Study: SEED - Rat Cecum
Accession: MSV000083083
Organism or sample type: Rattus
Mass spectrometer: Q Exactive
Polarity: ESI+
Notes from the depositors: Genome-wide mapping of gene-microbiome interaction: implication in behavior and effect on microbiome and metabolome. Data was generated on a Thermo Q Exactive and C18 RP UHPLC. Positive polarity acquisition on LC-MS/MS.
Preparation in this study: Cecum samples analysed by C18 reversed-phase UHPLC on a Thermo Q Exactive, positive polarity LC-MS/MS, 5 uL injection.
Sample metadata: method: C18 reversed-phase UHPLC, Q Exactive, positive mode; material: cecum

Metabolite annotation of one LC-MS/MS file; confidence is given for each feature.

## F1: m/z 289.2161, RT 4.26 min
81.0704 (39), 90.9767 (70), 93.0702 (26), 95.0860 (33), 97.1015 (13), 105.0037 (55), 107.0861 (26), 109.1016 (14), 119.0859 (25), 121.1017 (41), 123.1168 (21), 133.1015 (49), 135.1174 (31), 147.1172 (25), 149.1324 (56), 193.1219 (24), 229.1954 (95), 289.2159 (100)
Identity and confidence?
Ion formula C19H29O2+; adduct and structure open.
Possible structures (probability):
- Oxandrolone, CC12COC(=O)CC1CCC1C2CCC2(C)C1CCC2(C)O as [M+H-H2O]+, p=14%
- CC1(C)CCC2=C1CCC1C2CCC2CC(=O)OCC21C as [M+H]+, p=9%
- other, p=77%
Annotated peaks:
- 289.2159 = C19H29O2+ (precursor)
- 229.1954 = C17H25+
- 193.1219 = C12H17O2+
- 149.1324 = C11H17+
- 147.1172 = C11H15+
- 135.1174 = C10H15+
- 133.1015 = C10H13+
- 123.1168 = C9H15+
- 121.1017 = C9H13+
- 119.0859 = C9H11+
- 109.1016 = C8H13+
- 107.0861 = C8H11+
- 97.1015 = C7H13+
- 95.0860 = C7H11+
- 93.0702 = C7H9+
- 81.0704 = C6H9+

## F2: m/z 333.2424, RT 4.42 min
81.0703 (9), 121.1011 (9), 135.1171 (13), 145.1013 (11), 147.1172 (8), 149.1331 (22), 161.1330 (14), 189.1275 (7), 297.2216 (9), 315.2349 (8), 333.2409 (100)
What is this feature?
Ion formula C21H33O3+; adduct and structure open. Class: Steroids and steroid derivatives.
Annotated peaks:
- 333.2409 = C21H33O3+ (precursor)
- 297.2216 = C21H29O+
- 189.1275 = C13H17O+
- 161.1330 = C12H17+
- 149.1331 = C11H17+
- 147.1172 = C11H15+
- 145.1013 = C11H13+
- 135.1171 = C10H15+
- 121.1011 = C9H13+
- 81.0703 = C6H9+

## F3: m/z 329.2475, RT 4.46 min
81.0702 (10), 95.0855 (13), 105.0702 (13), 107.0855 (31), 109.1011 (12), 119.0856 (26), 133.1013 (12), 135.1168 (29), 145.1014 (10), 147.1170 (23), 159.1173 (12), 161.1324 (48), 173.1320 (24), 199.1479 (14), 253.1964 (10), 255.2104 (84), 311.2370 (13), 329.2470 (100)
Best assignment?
Ion formula C22H33O2+; adduct and structure open. Class: Steroids and steroid derivatives.
Annotated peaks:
- 329.2470 = C22H33O2+ (precursor)
- 311.2370 = C22H31O+
- 255.2104 = C19H27+
- 199.1479 = C15H19+
- 173.1320 = C13H17+
- 161.1324 = C12H17+
- 159.1173 = C12H15+
- 147.1170 = C11H15+
- 145.1014 = C11H13+
- 135.1168 = C10H15+
- 133.1013 = C10H13+
- 119.0856 = C9H11+
- 109.1011 = C8H13+
- 107.0855 = C8H11+
- 105.0702 = C8H9+
- 95.0855 = C7H11+
- 81.0702 = C6H9+

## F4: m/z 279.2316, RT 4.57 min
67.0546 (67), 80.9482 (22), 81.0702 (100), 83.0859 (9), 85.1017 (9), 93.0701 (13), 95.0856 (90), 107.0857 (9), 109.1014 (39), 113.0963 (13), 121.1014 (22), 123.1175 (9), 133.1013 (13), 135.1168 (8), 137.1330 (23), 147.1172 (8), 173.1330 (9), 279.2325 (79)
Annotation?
Ion formula C18H31O2+; adduct and structure open. Class: Fatty Acyls.
Annotated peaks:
- 279.2325 = C18H31O2+ (precursor)
- 147.1172 = C11H15+
- 137.1330 = C10H17+
- 135.1168 = C10H15+
- 133.1013 = C10H13+
- 123.1175 = C9H15+
- 121.1014 = C9H13+
- 113.0963 = C7H13O+
- 109.1014 = C8H13+
- 107.0857 = C8H11+
- 95.0856 = C7H11+
- 93.0701 = C7H9+
- 85.1017 = C6H13+
- 83.0859 = C6H11+
- 81.0702 = C6H9+
- 67.0546 = C5H7+

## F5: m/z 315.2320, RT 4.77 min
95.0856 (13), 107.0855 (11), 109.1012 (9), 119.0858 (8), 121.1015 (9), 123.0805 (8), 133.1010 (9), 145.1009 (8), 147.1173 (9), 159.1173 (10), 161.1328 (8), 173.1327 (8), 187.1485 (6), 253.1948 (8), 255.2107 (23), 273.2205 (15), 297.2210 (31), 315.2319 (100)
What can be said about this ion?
Ion formula C21H31O2+; adduct and structure open. Class: Steroids and steroid derivatives.
Possible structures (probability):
- 5beta-pregn-11-ene-3,20-dione, CC(=O)C1CCC2C3CCC4CC(=O)CCC4(C)C3C=CC12C as [M+H]+, p=37%
- 5beta-dihydrodeoxycorticosterone, CC12CCC(=O)CC1CCC1C2CCC2(C)C(C(=O)CO)CCC12 as [M+H-H2O]+, p=4%
- other, p=59%
Annotated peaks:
- 315.2319 = C21H31O2+ (precursor)
- 297.2210 = C21H29O+
- 273.2205 = C19H29O+
- 255.2107 = C19H27+
- 253.1948 = C19H25+
- 187.1485 = C14H19+
- 173.1327 = C13H17+
- 161.1328 = C12H17+
- 159.1173 = C12H15+
- 147.1173 = C11H15+
- 145.1009 = C11H13+
- 133.1010 = C10H13+
- 123.0805 = C8H11O+
- 121.1015 = C9H13+
- 119.0858 = C9H11+
- 109.1012 = C8H13+
- 107.0855 = C8H11+
- 95.0856 = C7H11+

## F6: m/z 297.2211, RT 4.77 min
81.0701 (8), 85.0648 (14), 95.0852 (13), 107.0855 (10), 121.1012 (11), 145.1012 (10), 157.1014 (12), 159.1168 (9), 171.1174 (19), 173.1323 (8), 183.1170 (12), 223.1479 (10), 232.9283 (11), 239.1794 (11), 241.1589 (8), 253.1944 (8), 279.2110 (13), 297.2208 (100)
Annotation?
Ion formula C21H29O+; adduct and structure open.
Annotated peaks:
- 297.2208 = C21H29O+ (precursor)
- 279.2110 = C21H27+
- 253.1944 = C19H25+
- 241.1589 = C17H21O+
- 239.1794 = C18H23+
- 223.1479 = C17H19+
- 183.1170 = C14H15+
- 173.1323 = C13H17+
- 171.1174 = C13H15+
- 159.1168 = C12H15+
- 157.1014 = C12H13+
- 145.1012 = C11H13+
- 121.1012 = C9H13+
- 107.0855 = C8H11+
- 95.0852 = C7H11+
- 85.0648 = C5H9O+
- 81.0701 = C6H9+

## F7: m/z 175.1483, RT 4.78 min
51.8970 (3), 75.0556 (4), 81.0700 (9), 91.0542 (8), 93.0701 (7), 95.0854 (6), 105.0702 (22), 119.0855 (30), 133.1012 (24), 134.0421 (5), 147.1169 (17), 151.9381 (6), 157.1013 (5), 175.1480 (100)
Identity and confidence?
Ion formula C13H19+; adduct and structure open.
Annotated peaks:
- 175.1480 = C13H19+ (precursor)
- 147.1169 = C11H15+
- 133.1012 = C10H13+
- 119.0855 = C9H11+
- 105.0702 = C8H9+
- 95.0854 = C7H11+
- 93.0701 = C7H9+
- 91.0542 = C7H7+
- 81.0700 = C6H9+

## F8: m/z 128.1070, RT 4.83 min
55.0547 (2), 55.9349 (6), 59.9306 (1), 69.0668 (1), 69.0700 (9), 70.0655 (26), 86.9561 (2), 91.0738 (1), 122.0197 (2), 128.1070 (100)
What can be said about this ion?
Ion formula C7H14NO+; adduct and structure open.
Annotated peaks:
- 128.1070 = C7H14NO+ (precursor)
- 70.0655 = C4H8N+
- 69.0700 = C5H9+
- 55.0547 = C4H7+

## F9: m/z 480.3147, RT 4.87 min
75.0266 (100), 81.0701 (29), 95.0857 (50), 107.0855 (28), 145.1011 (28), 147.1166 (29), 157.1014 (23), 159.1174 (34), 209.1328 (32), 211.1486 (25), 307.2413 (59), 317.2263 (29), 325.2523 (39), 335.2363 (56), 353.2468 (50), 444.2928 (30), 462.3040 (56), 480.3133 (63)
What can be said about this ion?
Ion C27H46NO4S+, likely [M+H]+ of C27H45NO4S; structure open. Class: Steroids and steroid derivatives.
Possible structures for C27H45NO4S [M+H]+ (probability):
- CSCCNC(=O)CCC(C)C1CCC2C3C(O)CC4CC(O)CCC4(C)C3CC(=O)C12C (in silico), p=14%
- other, p=86%
Annotated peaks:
- 480.3133 = C27H46NO4S+ (precursor)
- 462.3040 = C27H44NO3S+
- 444.2928 = C27H42NO2S+
- 353.2468 = C24H33O2+
- 335.2363 = C24H31O+
- 325.2523 = C23H33O+
- 317.2263 = C24H29+
- 211.1486 = C16H19+
- 209.1328 = C16H17+
- 159.1174 = C12H15+
- 157.1014 = C12H13+
- 147.1166 = C11H15+
- 145.1011 = C11H13+
- 107.0855 = C8H11+
- 95.0857 = C7H11+
- 81.0701 = C6H9+
- 75.0266 = C3H7S+

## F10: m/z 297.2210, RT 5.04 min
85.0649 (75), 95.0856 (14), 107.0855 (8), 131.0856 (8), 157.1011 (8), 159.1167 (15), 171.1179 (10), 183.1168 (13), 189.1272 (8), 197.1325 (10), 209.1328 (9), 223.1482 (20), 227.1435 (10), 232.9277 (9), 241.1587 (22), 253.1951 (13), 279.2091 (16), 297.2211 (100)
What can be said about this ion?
Ion formula C21H29O+; adduct and structure open. Class: Steroids and steroid derivatives.
Annotated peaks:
- 297.2211 = C21H29O+ (precursor)
- 253.1951 = C19H25+
- 241.1587 = C17H21O+
- 227.1435 = C16H19O+
- 223.1482 = C17H19+
- 209.1328 = C16H17+
- 197.1325 = C15H17+
- 189.1272 = C13H17O+
- 183.1168 = C14H15+
- 171.1179 = C13H15+
- 159.1167 = C12H15+
- 157.1011 = C12H13+
- 131.0856 = C10H11+
- 107.0855 = C8H11+
- 95.0856 = C7H11+
- 85.0649 = C5H9O+

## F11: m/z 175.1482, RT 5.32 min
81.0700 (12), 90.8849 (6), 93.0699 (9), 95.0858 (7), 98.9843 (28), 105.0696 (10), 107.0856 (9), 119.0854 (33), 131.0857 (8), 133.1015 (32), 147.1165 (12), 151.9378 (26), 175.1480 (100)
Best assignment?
Ion formula C13H19+; adduct and structure open.
Possible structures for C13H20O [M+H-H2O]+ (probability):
- Ionone, CC(=O)C=CC1C(C)=CCCC1(C)C, p=10%
- 2,4,7-Tridecatrienal, CCCCCC=CCC=CC=CC=O, p=6%
- CCC=CC=CC=CC=CC(O)CC (in silico), p=4%
- 6-prop-1-en-2-yl-2,3,4,4a,5,6,7,8-octahydronaphthalen-2-ol, C=C(C)C1CCC2=CC(O)CCC2C1, p=4%
- C=CC=CCC(O)C=CC=CCCC (in silico), p=3%
- other, p=73%
Annotated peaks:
- 175.1480 = C13H19+ (precursor)
- 147.1165 = C11H15+
- 133.1015 = C10H13+
- 131.0857 = C10H11+
- 119.0854 = C9H11+
- 107.0856 = C8H11+
- 105.0696 = C8H9+
- 95.0858 = C7H11+
- 93.0699 = C7H9+
- 81.0700 = C6H9+

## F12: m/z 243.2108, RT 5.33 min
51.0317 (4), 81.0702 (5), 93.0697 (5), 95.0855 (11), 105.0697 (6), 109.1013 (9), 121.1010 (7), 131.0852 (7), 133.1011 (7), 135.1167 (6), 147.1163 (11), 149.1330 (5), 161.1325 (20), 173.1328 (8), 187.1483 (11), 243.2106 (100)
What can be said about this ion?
Ion formula C18H27+; adduct and structure open.
Possible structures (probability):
- CC12CCC3C4CCC(O)CC4CCC3C1CCC2O as [M+H-2H2O]+, p=11%
- CC12CC=C3C4=C(CCCC4)CCC3C1CCC2 as [M+H]+, p=6%
- CC12CCCC1C1CCC3(O)CCCCC3=C1CC2 as [M+H-H2O]+, p=5%
- other, p=78%
Annotated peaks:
- 243.2106 = C18H27+ (precursor)
- 187.1483 = C14H19+
- 173.1328 = C13H17+
- 161.1325 = C12H17+
- 149.1330 = C11H17+
- 147.1163 = C11H15+
- 135.1167 = C10H15+
- 133.1011 = C10H13+
- 131.0852 = C10H11+
- 121.1010 = C9H13+
- 109.1013 = C8H13+
- 105.0697 = C8H9+
- 95.0855 = C7H11+
- 93.0697 = C7H9+
- 81.0702 = C6H9+
